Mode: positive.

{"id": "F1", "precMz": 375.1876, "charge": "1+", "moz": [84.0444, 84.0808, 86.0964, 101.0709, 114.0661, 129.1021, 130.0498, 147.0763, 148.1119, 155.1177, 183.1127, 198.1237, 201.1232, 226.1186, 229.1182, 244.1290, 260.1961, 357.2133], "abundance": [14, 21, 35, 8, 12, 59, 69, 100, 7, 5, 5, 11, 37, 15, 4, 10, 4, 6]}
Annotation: C15H27N4O7+; most likely C15H26N4O7 as [M+H]+. No structure assigned. (p = 0.95). Elutes at 27 s.
Peak assignments: m/z 84.0444 C4H6NO+; m/z 84.0808 C5H10N+; m/z 86.0964 C5H12N+; m/z 101.0709 C4H9N2O+; m/z 114.0661 C4H8N3O+; m/z 129.1021 C6H13N2O+; m/z 130.0498 C5H8NO3+; m/z 147.0763 C5H11N2O3+; m/z 148.1119 C10H14N+; m/z 155.1177 C8H15N2O+; m/z 183.1127 C9H15N2O2+; m/z 198.1237 C9H16N3O2+; m/z 201.1232 C9H17N2O3+; m/z 226.1186 C10H16N3O3+; m/z 229.1182 C10H17N2O4+; m/z 244.1290 C10H18N3O4+; m/z 260.1961 C12H26N3O3+

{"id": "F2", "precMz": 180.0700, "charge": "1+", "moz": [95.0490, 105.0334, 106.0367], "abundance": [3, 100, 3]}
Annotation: Unknown. Elutes at 39 s.

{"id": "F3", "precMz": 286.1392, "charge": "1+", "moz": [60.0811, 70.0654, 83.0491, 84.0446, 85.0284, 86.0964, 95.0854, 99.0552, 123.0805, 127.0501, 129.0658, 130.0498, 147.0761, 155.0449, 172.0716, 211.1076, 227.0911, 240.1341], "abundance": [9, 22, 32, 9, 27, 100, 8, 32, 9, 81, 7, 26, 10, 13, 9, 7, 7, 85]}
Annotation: Composition C12H20N3O5+; not identified further. Likely class: Carboxylic acids and derivatives. (p = 1.00). Elutes at 65 s.
Peak assignments: m/z 60.0811 C3H10N+; m/z 70.0654 C4H8N+; m/z 83.0491 C5H7O+; m/z 84.0446 C4H6NO+; m/z 85.0284 C4H5O2+; m/z 86.0964 C5H12N+; m/z 95.0854 C7H11+; m/z 99.0552 C4H7N2O+; m/z 123.0805 C8H11O+; m/z 127.0501 C5H7N2O2+; m/z 129.0658 C5H9N2O2+; m/z 130.0498 C5H8NO3+; m/z 147.0761 C5H11N2O3+; m/z 155.0449 C6H7N2O3+; m/z 172.0716 C6H10N3O3+; m/z 211.1076 C10H15N2O3+ loss of C2H5NO2; m/z 227.0911 C11H15O5+ loss of CH5N3; m/z 240.1341 C11H18N3O3+ loss of CH2O2

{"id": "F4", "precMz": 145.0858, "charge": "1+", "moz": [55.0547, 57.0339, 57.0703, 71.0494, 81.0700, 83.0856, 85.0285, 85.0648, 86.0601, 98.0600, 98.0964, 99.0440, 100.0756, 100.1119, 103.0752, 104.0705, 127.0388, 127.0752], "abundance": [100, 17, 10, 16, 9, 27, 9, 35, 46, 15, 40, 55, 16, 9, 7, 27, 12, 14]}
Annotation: Composition C7H13O3+; not identified further. (p = 1.00). Elutes at 37 s.
Peak assignments: m/z 55.0547 C4H7+ loss of C3H6O3; m/z 57.0339 C3H5O+ loss of C4H8O2; m/z 57.0703 C4H9+ loss of C3H4O3; m/z 71.0494 C4H7O+ loss of C3H6O2; m/z 81.0700 C6H9+ loss of CH2O2 + H2O; m/z 83.0856 C6H11+ loss of CH2O3; m/z 85.0285 C4H5O2+ loss of C3H8O; m/z 85.0648 C5H9O+ loss of C2H4O2; m/z 99.0440 C5H7O2+ loss of C2H6O; m/z 103.0752 C5H11O2+ loss of C2H2O; m/z 127.0752 C7H11O2+ loss of H2O

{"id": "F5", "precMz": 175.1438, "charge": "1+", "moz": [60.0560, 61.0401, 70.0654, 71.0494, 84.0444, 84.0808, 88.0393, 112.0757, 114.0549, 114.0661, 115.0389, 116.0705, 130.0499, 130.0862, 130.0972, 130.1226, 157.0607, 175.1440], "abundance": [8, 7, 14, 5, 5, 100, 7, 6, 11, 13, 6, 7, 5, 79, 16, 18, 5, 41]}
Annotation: C8H19N2O2+; most likely C8H18N2O2 as [M+H]+. No structure assigned. Likely class: Carboxylic acids and derivatives. (p = 0.79). Elutes at 16 s.
Peak assignments: m/z 70.0654 C4H8N+; m/z 71.0494 C4H7O+; m/z 84.0444 C4H6NO+ loss of C4H13NO; m/z 84.0808 C5H10N+ loss of C3H9NO2; m/z 88.0393 C3H6NO2+ loss of C5H13N; m/z 112.0757 C6H10NO+ loss of C2H9NO; m/z 116.0705 C5H10NO2+ loss of C3H9N; m/z 130.0862 C6H12NO2+ loss of C2H7N; m/z 130.1226 C7H16NO+ loss of CH3NO; m/z 175.1440 precursor

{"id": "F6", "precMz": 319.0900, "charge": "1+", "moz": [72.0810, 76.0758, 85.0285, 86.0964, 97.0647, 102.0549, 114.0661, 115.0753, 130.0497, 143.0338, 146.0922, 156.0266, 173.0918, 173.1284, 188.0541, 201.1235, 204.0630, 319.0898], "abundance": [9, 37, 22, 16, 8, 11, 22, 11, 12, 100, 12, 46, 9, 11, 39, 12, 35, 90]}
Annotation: C13H16N2NaO6+; most likely C13H16N2O6 as [M+Na]+. No structure assigned. This ion alone may not settle the call. (p = 0.91). Elutes at 29 s.
Peak assignments: m/z 72.0810 C4H10N+; m/z 76.0758 C3H10NO+; m/z 85.0285 C4H5O2+; m/z 86.0964 C5H12N+; m/z 97.0647 C6H9O+; m/z 102.0549 C4H8NO2+; m/z 115.0753 C6H11O2+; m/z 130.0497 C5H8NO3+; m/z 143.0338 C6H7O4+; m/z 156.0266 C4H7NNaO4+; m/z 173.0918 C7H13N2O3+; m/z 204.0630 C9H11NNaO3+; m/z 319.0898 precursor

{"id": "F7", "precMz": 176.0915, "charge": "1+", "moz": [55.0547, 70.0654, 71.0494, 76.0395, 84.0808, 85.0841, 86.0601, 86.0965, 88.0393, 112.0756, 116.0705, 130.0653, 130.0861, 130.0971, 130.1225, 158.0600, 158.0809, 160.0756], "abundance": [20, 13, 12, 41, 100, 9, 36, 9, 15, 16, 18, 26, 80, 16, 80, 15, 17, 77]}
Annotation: C7H14NO4+; most likely C7H13NO4 as [M+H]+. No structure assigned. Likely class: Carboxylic acids and derivatives. (p = 0.98). Elutes at 27 s.
Peak assignments: m/z 55.0547 C4H7+; m/z 70.0654 C4H8N+; m/z 71.0494 C4H7O+; m/z 76.0395 C2H6NO2+; m/z 84.0808 C5H10N+ loss of C2H4O4; m/z 86.0601 C4H8NO+ loss of C3H6O3; m/z 86.0965 C5H12N+ loss of C2H2O4; m/z 88.0393 C3H6NO2+ loss of C4H8O2; m/z 112.0756 C6H10NO+ loss of CH2O2 + H2O; m/z 116.0705 C5H10NO2+ loss of C2H4O2; m/z 130.0861 C6H12NO2+ loss of CH2O2; m/z 158.0809 C7H12NO3+ loss of H2O

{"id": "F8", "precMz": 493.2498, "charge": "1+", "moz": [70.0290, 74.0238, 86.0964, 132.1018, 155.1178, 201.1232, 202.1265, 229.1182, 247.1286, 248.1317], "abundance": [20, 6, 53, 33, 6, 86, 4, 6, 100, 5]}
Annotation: C20H37N4O10+; most likely C10H18N2O5 as [2M+H]+. No structure assigned. This ion alone may not settle the call. (p = 0.92). Elutes at 35 s.
Peak assignments: m/z 70.0290 C3H4NO+; m/z 74.0238 C2H4NO2+; m/z 86.0964 C5H12N+; m/z 132.1018 C6H14NO2+; m/z 155.1178 C8H15N2O+; m/z 201.1232 C9H17N2O3+; m/z 229.1182 C10H17N2O4+; m/z 247.1286 C10H19N2O5+

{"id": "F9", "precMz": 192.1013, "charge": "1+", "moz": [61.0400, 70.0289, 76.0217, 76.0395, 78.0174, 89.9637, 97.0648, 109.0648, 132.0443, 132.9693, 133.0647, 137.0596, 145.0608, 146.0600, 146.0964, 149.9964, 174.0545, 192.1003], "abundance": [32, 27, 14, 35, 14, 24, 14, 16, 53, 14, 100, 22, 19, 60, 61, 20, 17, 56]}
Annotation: Composition C11H14NO2+; not identified further. (p = 0.98). Elutes at 39 s.
Peak assignments: m/z 70.0289 C3H4NO+; m/z 76.0395 C2H6NO2+; m/z 97.0648 C6H9O+ loss of C5H5NO; m/z 109.0648 C7H9O+ loss of C4H5NO; m/z 132.0443 C8H6NO+ loss of C3H8O; m/z 133.0647 C9H9O+ loss of C2H5NO; m/z 137.0596 C8H9O2+ loss of C3H5N; m/z 146.0600 C9H8NO+ loss of C2H6O; m/z 146.0964 C10H12N+ loss of CH2O2; m/z 192.1003 precursor

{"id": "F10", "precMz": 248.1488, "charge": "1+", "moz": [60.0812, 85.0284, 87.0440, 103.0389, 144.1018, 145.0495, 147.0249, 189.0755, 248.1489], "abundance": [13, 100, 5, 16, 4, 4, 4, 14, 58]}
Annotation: C11H21NO5, seen as [M+H]+: CAR 4:0;O. The places of the oxygens and of any double bond are not determined. (acylcarnitine). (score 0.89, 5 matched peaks). Elutes at 21 s.
Peak assignments: m/z 60.0812 C3H10N+; m/z 85.0284 C4H5O2+; m/z 103.0389 C4H7O3+; m/z 144.1018 C7H14NO2+; m/z 189.0755 C8H13O5+ loss of C3H9N; m/z 248.1489 precursor

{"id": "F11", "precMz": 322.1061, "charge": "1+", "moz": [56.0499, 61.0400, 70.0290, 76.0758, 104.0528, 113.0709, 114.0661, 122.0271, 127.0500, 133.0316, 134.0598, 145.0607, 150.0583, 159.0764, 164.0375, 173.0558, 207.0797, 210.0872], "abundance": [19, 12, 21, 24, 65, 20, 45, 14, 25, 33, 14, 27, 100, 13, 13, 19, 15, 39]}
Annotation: C11H20N3O6S+; most likely C11H19N3O6S as [M+H]+. No structure assigned. (p = 0.96). Elutes at 27 s.
Structure candidates for C11H19N3O6S [M+H]+, most likely first: Asp-Gly-Met, CSCCC(NC(=O)CNC(=O)C(N)CC(=O)O)C(=O)O: 10%; none of these: 90%
Peak assignments: m/z 56.0499 C3H6N+; m/z 70.0290 C3H4NO+; m/z 76.0758 C3H10NO+; m/z 104.0528 C4H10NS+; m/z 113.0709 C5H9N2O+; m/z 114.0661 C4H8N3O+; m/z 122.0271 C3H8NO2S+; m/z 127.0500 C5H7N2O2+; m/z 133.0316 C5H9O2S+; m/z 134.0598 C8H8NO+; m/z 145.0607 C5H9N2O3+; m/z 150.0583 C5H12NO2S+; m/z 159.0764 C6H11N2O3+; m/z 164.0375 C5H10NO3S+; m/z 173.0558 C6H9N2O4+; m/z 207.0797 C7H15N2O3S+; m/z 210.0872 C9H12N3O3+

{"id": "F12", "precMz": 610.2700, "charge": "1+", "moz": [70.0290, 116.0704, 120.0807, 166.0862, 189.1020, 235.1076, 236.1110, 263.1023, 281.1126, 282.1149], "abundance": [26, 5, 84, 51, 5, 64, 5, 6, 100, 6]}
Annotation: Composition C27H40N5O11+; not identified further. (p = 0.92). Elutes at 63 s.
Peak assignments: m/z 70.0290 C3H4NO+; m/z 116.0704 C5H10NO2+; m/z 120.0807 C8H10N+; m/z 166.0862 C9H12NO2+; m/z 189.1020 C11H13N2O+; m/z 235.1076 C12H15N2O3+; m/z 263.1023 C13H15N2O4+; m/z 281.1126 C13H17N2O5+

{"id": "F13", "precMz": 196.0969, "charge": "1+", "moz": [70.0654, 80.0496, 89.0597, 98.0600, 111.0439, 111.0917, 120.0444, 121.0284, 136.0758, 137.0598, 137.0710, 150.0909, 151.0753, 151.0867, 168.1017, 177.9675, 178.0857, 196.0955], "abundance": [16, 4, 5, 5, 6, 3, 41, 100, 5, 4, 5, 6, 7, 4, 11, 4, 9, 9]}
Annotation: C10H14NO3+; most likely C10H13NO3 as [M+H]+. No structure assigned. (p = 0.74). Elutes at 58 s.
Structure candidates for C10H13NO3 [M+H]+, most likely first: Metyrosine, CC(N)(Cc1ccc(O)cc1)C(=O)O: 6%; CC12C(=O)NC(=O)C1(C)C1CCC2O1: 4%; none of these: 90%
Peak assignments: m/z 70.0654 C4H8N+; m/z 89.0597 C4H9O2+; m/z 98.0600 C5H8NO+ loss of C5H6O2; m/z 111.0439 C6H7O2+ loss of C4H7NO; m/z 120.0444 C7H6NO+ loss of C3H8O2; m/z 121.0284 C7H5O2+ loss of C3H9NO; m/z 136.0758 C8H10NO+ loss of C2H4O2; m/z 137.0598 C8H9O2+ loss of C2H5NO; m/z 150.0909 C9H12NO+ loss of CH2O2; m/z 151.0753 C9H11O2+ loss of CH3NO; m/z 168.1017 C9H14NO2+ loss of CO; m/z 178.0857 C10H12NO2+ loss of H2O; m/z 196.0955 precursor

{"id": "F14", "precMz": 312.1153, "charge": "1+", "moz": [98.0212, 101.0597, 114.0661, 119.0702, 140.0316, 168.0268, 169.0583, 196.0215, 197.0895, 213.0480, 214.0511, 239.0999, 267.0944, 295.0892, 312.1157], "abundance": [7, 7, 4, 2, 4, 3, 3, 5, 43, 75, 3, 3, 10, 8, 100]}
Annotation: C11H19N3NaO6+; most likely C11H19N3O6 as [M+Na]+. No structure assigned. This ion alone may not settle the call. (p = 0.91). Elutes at 24 s.
Peak assignments: m/z 98.0212 C2H5NNaO2+; m/z 101.0597 C5H9O2+; m/z 114.0661 C4H8N3O+; m/z 140.0316 C4H7NNaO3+; m/z 168.0268 C5H7NNaO4+; m/z 169.0583 C5H10N2NaO3+; m/z 196.0215 C6H7NNaO5+; m/z 197.0895 C7H14N2NaO3+; m/z 213.0480 C6H10N2NaO5+ loss of C5H9NO; m/z 267.0944 C10H16N2NaO5+ loss of CH3NO; m/z 295.0892 C11H16N2NaO6+ loss of NH3; m/z 312.1157 precursor

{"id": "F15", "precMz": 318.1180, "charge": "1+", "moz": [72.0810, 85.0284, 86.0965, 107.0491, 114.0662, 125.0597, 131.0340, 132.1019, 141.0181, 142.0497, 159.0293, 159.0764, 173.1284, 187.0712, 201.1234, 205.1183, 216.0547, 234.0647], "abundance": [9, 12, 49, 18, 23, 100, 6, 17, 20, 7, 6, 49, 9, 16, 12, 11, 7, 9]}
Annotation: Composition C13H20NO8+; not identified further. Likely class: Organooxygen compounds. (p = 1.00). Elutes at 57 s.
Peak assignments: m/z 85.0284 C4H5O2+; m/z 107.0491 C7H7O+; m/z 125.0597 C7H9O2+; m/z 131.0340 C5H7O4+; m/z 141.0181 C6H5O4+; m/z 159.0293 C6H7O5+

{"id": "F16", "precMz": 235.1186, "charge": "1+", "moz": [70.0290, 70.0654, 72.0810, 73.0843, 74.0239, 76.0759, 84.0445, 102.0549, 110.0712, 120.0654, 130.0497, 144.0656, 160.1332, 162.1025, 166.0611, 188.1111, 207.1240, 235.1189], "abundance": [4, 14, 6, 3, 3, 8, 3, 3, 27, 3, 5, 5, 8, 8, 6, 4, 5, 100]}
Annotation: C11H14N4O2, seen as [M+H]+; assigned to Cyclo(his-pro), O=C1C(Cc2cnc[nH]2)N=C(O)C2CCCN12. Likely class: Carboxylic acids and derivatives. (p = 1.00). Elutes at 22 s.
Structure candidates for C11H14N4O2 [M+H]+, most likely first: Cyclo(his-pro), O=C1C(Cc2cnc[nH]2)N=C(O)C2CCCN12: 100%; none of these: 0%
Peak assignments: m/z 70.0290 C3H4NO+; m/z 70.0654 C4H8N+ pyrrolinium (proline/pyrrolidine immonium); m/z 72.0810 C4H10N+; m/z 74.0239 C2H4NO2+; m/z 76.0759 C3H10NO+; m/z 84.0445 C4H6NO+; m/z 102.0549 C4H8NO2+; m/z 110.0712 C5H8N3+ histidine immonium; m/z 162.1025 C9H12N3+ loss of C2H3NO2; m/z 166.0611 C7H8N3O2+ loss of C4H7N; m/z 207.1240 C10H15N4O+ loss of CO; m/z 235.1189 precursor

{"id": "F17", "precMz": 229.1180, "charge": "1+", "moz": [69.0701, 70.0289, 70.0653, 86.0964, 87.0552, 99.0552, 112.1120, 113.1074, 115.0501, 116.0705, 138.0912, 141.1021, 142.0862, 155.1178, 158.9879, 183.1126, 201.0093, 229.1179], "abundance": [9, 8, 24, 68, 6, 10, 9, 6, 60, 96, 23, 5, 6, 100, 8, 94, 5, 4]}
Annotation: C10H17N2O4+; most likely C10H16N2O4 as [M+H]+. No structure assigned. Likely class: Carboxylic acids and derivatives. (p = 0.96). Elutes at 62 s.
Peak assignments: m/z 69.0701 C5H9+; m/z 70.0289 C3H4NO+; m/z 70.0653 C4H8N+; m/z 86.0964 C5H12N+; m/z 87.0552 C3H7N2O+; m/z 99.0552 C4H7N2O+; m/z 112.1120 C7H14N+; m/z 113.1074 C6H13N2+; m/z 115.0501 C4H7N2O2+; m/z 116.0705 C5H10NO2+; m/z 138.0912 C8H12NO+ loss of C2H5NO3; m/z 141.1021 C7H13N2O+ loss of C3H4O3; m/z 142.0862 C7H12NO2+ loss of C3H5NO2; m/z 155.1178 C8H15N2O+ loss of C2H2O3; m/z 183.1126 C9H15N2O2+ loss of CH2O2; m/z 229.1179 precursor

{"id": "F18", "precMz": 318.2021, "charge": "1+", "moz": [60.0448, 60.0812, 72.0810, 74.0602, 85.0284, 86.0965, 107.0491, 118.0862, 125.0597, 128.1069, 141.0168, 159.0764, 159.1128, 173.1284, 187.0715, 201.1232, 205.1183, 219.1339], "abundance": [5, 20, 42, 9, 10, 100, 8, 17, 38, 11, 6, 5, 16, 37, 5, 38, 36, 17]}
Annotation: C14H28N3O5+; most likely C14H27N3O5 as [M+H]+. No structure assigned. Likely class: Polypeptides. (p = 0.95). Elutes at 63 s.
Peak assignments: m/z 60.0448 C2H6NO+; m/z 60.0812 C3H10N+; m/z 72.0810 C4H10N+; m/z 74.0602 C3H8NO+; m/z 85.0284 C4H5O2+; m/z 86.0965 C5H12N+; m/z 107.0491 C7H7O+; m/z 118.0862 C5H12NO2+; m/z 125.0597 C7H9O2+; m/z 128.1069 C7H14NO+; m/z 159.0764 C6H11N2O3+; m/z 159.1128 C7H15N2O2+; m/z 173.1284 C8H17N2O2+; m/z 187.0715 C7H11N2O4+; m/z 201.1232 C9H17N2O3+; m/z 205.1183 C8H17N2O4+; m/z 219.1339 C9H19N2O4+ loss of C5H9NO

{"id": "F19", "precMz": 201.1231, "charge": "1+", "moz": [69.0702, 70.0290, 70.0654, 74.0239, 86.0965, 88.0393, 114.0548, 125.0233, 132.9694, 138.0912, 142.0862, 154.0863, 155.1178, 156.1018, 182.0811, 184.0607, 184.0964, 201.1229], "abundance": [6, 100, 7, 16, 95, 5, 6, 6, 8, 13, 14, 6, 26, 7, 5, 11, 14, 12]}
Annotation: Composition C9H17N2O3+; not identified further. Likely class: Carboxylic acids and derivatives. (p = 1.00). Elutes at 34 s.
Peak assignments: m/z 69.0702 C5H9+; m/z 70.0290 C3H4NO+; m/z 70.0654 C4H8N+; m/z 74.0239 C2H4NO2+; m/z 86.0965 C5H12N+; m/z 88.0393 C3H6NO2+; m/z 114.0548 C5H8NO2+ loss of C4H9NO; m/z 138.0912 C8H12NO+ loss of CH5NO2; m/z 142.0862 C7H12NO2+ loss of C2H5NO; m/z 154.0863 C8H12NO2+ loss of CH5NO; m/z 155.1178 C8H15N2O+ loss of CH2O2; m/z 156.1018 C8H14NO2+ loss of CH3NO; m/z 184.0964 C9H14NO3+ loss of NH3; m/z 201.1229 precursor

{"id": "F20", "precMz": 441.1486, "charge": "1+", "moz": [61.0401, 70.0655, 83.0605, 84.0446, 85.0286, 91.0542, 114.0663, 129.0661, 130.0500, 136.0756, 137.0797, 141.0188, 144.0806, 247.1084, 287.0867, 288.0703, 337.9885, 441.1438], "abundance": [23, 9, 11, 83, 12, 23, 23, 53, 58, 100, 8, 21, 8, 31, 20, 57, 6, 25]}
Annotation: C19H25N2O10+; most likely C19H24N2O10 as [M+H]+. No structure assigned. Likely class: Carboxylic acids and derivatives. (p = 0.97). Elutes at 74 s.
Structure candidates for C19H24N2O10 [M+H]+, most likely first: NC(=O)CCC(NC(=O)Cc1ccccc1)C(=O)OC1OC(C(=O)O)C(O)C(O)C1O (in silico): 10%; none of these: 90%
Peak assignments: m/z 70.0655 C4H8N+; m/z 83.0605 C4H7N2+; m/z 84.0446 C4H6NO+; m/z 85.0286 C4H5O2+; m/z 91.0542 C7H7+; m/z 129.0661 C5H9N2O2+; m/z 130.0500 C5H8NO3+; m/z 136.0756 C8H10NO+; m/z 141.0188 C6H5O4+; m/z 144.0806 C10H10N+; m/z 247.1084 C13H15N2O3+; m/z 287.0867 C11H15N2O7+; m/z 288.0703 C11H14NO8+

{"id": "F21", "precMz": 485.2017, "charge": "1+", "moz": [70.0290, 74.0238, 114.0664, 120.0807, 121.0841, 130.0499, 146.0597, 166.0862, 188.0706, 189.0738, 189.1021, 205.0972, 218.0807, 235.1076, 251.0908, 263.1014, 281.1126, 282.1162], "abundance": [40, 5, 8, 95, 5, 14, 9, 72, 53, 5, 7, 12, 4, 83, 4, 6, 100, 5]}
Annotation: C24H29N4O7+; most likely C24H28N4O7 as [M+H]+. No structure assigned. (p = 0.79). Elutes at 51 s.
Structure candidates, most likely first: NC(Cc1ccccc1)C(=O)NCC(=O)NC(CC(=O)O)C(=O)NC(Cc1ccccc1)C(=O)O as [M+H]+ (in silico): 6%; O=C(O)CC(NC(Cc1c[nH]c2ccccc12)C(=O)O)C(=O)NC(Cc1ccccc1)C(=O)O as [M+NH4]+ (in silico): 5%; none of these: 89%
Peak assignments: m/z 70.0290 C3H4NO+; m/z 74.0238 C2H4NO2+; m/z 114.0664 C4H8N3O+; m/z 120.0807 C8H10N+; m/z 130.0499 C5H8NO3+; m/z 146.0597 C9H8NO+; m/z 166.0862 C9H12NO2+; m/z 188.0706 C11H10NO2+; m/z 189.1021 C11H13N2O+; m/z 205.0972 C11H13N2O2+; m/z 218.0807 C12H12NO3+; m/z 235.1076 C12H15N2O3+; m/z 251.0908 C13H15O5+; m/z 263.1014 C13H15N2O4+; m/z 281.1126 C13H17N2O5+

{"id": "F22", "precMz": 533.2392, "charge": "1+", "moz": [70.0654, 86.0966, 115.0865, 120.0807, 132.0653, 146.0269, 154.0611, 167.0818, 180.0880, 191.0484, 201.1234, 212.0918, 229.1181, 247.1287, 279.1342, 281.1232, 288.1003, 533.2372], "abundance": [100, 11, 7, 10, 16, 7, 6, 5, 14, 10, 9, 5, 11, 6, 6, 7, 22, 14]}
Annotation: C21H37N6O8S+; most likely C21H36N6O8S as [M+H]+. No structure assigned. Likely class: Polypeptides. (p = 0.97). Elutes at 32 s.
Peak assignments: m/z 70.0654 C4H8N+; m/z 86.0966 C5H12N+; m/z 115.0865 C5H11N2O+; m/z 120.0807 C8H10N+; m/z 132.0653 C5H10NO3+; m/z 146.0269 C5H8NO2S+; m/z 154.0611 C6H8N3O2+; m/z 167.0818 C8H11N2O2+; m/z 180.0880 C7H10N5O+; m/z 201.1234 C9H17N2O3+; m/z 229.1181 C10H17N2O4+; m/z 533.2372 precursor

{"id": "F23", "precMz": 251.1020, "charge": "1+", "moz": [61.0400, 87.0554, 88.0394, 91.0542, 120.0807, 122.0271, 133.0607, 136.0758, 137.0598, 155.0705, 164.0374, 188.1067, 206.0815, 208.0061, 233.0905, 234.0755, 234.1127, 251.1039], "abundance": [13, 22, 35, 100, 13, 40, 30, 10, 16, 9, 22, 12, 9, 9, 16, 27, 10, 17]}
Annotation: C12H15N2O4+; most likely C12H14N2O4 as [M+H]+. No structure assigned. Likely class: Carboxylic acids and derivatives. (p = 0.96). Elutes at 75 s.
Structure candidates for C12H14N2O4 [M+H]+, most likely first: 4-amino-4-oxo-2-[(2-phenylacetyl)amino]butanoic acid, NC(=O)CC(NC(=O)Cc1ccccc1)C(=O)O: 47%; 2-amino-4-oxo-4-[(2-phenylacetyl)amino]butanoic acid, NC(CC(=O)NC(=O)Cc1ccccc1)C(=O)O: 4%; none of these: 49%
Peak assignments: m/z 87.0554 C3H7N2O+; m/z 88.0394 C3H6NO2+; m/z 91.0542 C7H7+; m/z 120.0807 C8H10N+; m/z 133.0607 C4H9N2O3+; m/z 136.0758 C8H10NO+; m/z 137.0598 C8H9O2+; m/z 155.0705 C8H11O3+ loss of C4H4N2O; m/z 206.0815 C11H12NO3+ loss of CH3NO; m/z 234.0755 C12H12NO4+ loss of NH3; m/z 251.1039 precursor

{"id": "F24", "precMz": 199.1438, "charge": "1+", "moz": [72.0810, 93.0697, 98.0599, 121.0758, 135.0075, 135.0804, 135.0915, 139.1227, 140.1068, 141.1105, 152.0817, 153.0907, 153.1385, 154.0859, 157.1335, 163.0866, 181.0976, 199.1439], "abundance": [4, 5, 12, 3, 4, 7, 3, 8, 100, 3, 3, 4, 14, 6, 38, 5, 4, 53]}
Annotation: Composition C10H19N2O2+; not identified further. (p = 0.98). Elutes at 64 s.
Peak assignments: m/z 93.0697 C7H9+; m/z 98.0599 C5H8NO+; m/z 135.0804 C9H11O+ loss of CH8N2O; m/z 139.1227 C8H15N2+ loss of C2H4O2; m/z 140.1068 C8H14NO+ loss of C2H5NO; m/z 153.1385 C9H17N2+ loss of CH2O2; m/z 154.0859 C8H12NO2+ loss of C2H7N; m/z 157.1335 C8H17N2O+ loss of C2H2O; m/z 199.1439 precursor

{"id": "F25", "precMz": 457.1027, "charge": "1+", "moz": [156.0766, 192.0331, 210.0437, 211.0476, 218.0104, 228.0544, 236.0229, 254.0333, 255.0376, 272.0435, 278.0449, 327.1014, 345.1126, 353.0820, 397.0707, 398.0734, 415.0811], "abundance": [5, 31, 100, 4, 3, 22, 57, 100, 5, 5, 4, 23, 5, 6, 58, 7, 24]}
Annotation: Unassigned. Elutes at 77 s.

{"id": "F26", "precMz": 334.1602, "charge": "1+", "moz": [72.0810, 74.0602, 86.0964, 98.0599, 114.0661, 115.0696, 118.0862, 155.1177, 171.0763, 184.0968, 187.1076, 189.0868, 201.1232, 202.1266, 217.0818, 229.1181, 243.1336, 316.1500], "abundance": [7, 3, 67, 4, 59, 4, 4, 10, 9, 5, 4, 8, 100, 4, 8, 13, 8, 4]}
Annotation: C13H24N3O7+; most likely C13H23N3O7 as [M+H]+. No structure assigned. (p = 0.94). Elutes at 25 s.
Peak assignments: m/z 72.0810 C4H10N+; m/z 86.0964 C5H12N+; m/z 98.0599 C5H8NO+; m/z 114.0661 C4H8N3O+; m/z 155.1177 C8H15N2O+; m/z 171.0763 C7H11N2O3+; m/z 184.0968 C9H14NO3+; m/z 187.1076 C8H15N2O3+; m/z 189.0868 C7H13N2O4+; m/z 201.1232 C9H17N2O3+; m/z 217.0818 C8H13N2O5+; m/z 229.1181 C10H17N2O4+; m/z 243.1336 C11H19N2O4+ loss of C2H5NO3; m/z 316.1500 C13H22N3O6+ loss of H2O

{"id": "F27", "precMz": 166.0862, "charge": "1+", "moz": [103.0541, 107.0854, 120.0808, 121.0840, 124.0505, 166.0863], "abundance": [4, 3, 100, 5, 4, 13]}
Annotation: Formula C9H11NO2, ion [M+H]+. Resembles Phenylalanine (NC(Cc1ccccc1)C(=O)O) but not peak for peak; possibly an isomer. Belongs to Organic acids and derivatives / Carboxylic acids and derivatives. Possibly an in-source product of F21. Elutes at 51 s.
Peak assignments: m/z 103.0541 C8H7+ loss of CH5NO2; m/z 120.0808 C8H10N+ loss of CH2O2; m/z 166.0863 precursor

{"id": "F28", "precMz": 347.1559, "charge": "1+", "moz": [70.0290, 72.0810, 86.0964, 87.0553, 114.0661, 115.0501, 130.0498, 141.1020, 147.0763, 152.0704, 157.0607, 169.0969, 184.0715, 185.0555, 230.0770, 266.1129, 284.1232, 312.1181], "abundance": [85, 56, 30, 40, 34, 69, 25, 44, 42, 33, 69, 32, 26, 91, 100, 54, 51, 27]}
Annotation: C13H23N4O7+; most likely C13H22N4O7 as [M+H]+. No structure assigned. (p = 0.98). Elutes at 23 s.
Peak assignments: m/z 70.0290 C3H4NO+; m/z 72.0810 C4H10N+; m/z 86.0964 C5H12N+; m/z 87.0553 C3H7N2O+; m/z 114.0661 C4H8N3O+; m/z 115.0501 C4H7N2O2+; m/z 130.0498 C5H8NO3+; m/z 141.1020 C7H13N2O+; m/z 147.0763 C5H11N2O3+; m/z 152.0704 C8H10NO2+; m/z 157.0607 C6H9N2O3+; m/z 169.0969 C8H13N2O2+; m/z 184.0715 C7H10N3O3+; m/z 185.0555 C7H9N2O4+; m/z 230.0770 C8H12N3O5+; m/z 266.1129 C12H16N3O4+ loss of CH7NO3; m/z 284.1232 C12H18N3O5+ loss of CH5NO2; m/z 312.1181 C13H18N3O6+ loss of H2O + NH3

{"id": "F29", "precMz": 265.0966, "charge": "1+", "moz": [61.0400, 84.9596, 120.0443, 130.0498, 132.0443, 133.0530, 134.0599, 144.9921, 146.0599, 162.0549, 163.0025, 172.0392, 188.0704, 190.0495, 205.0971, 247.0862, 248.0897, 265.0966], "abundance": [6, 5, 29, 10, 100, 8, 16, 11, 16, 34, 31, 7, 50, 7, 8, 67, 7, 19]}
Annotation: C16H13N2O2+; most likely C16H12N2O2 as [M+H]+. No structure assigned. (p = 0.81). Elutes at 60 s.
Structure candidates for C16H12N2O2 [M+H]+, most likely first: 2-(3-oxo-1,2-dihydroindol-2-yl)-1,2-dihydroindol-3-one, O=C1c2ccccc2NC1C1Nc2ccccc2C1=O: 29%; 3-(2-oxo-1,3-dihydroindol-3-yl)-1,3-dihydroindol-2-one, O=C1Nc2ccccc2C1C1C(=O)Nc2ccccc21: 5%; 1-(3-oxo-1,2-dihydroindol-2-yl)-2H-indol-3-one, O=C1CN(C2Nc3ccccc3C2=O)c2ccccc21: 4%; none of these: 62%
Peak assignments: m/z 120.0443 C7H6NO+; m/z 132.0443 C8H6NO+; m/z 134.0599 C8H8NO+; m/z 146.0599 C9H8NO+; m/z 162.0549 C9H8NO2+; m/z 172.0392 C10H6NO2+ loss of C6H7N; m/z 188.0704 C11H10NO2+ loss of C5H3N; m/z 247.0862 C16H11N2O+ loss of H2O; m/z 265.0966 precursor

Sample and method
Organism: Homo sapiens
MS platform: Q Exactive
Preparation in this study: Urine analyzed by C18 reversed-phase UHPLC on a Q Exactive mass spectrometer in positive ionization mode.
Material: urine
Clinical group: healthy
Method: C18 RP-UHPLC positive mode, Q Exactive
Title: SEED Grants - - Urine
Repository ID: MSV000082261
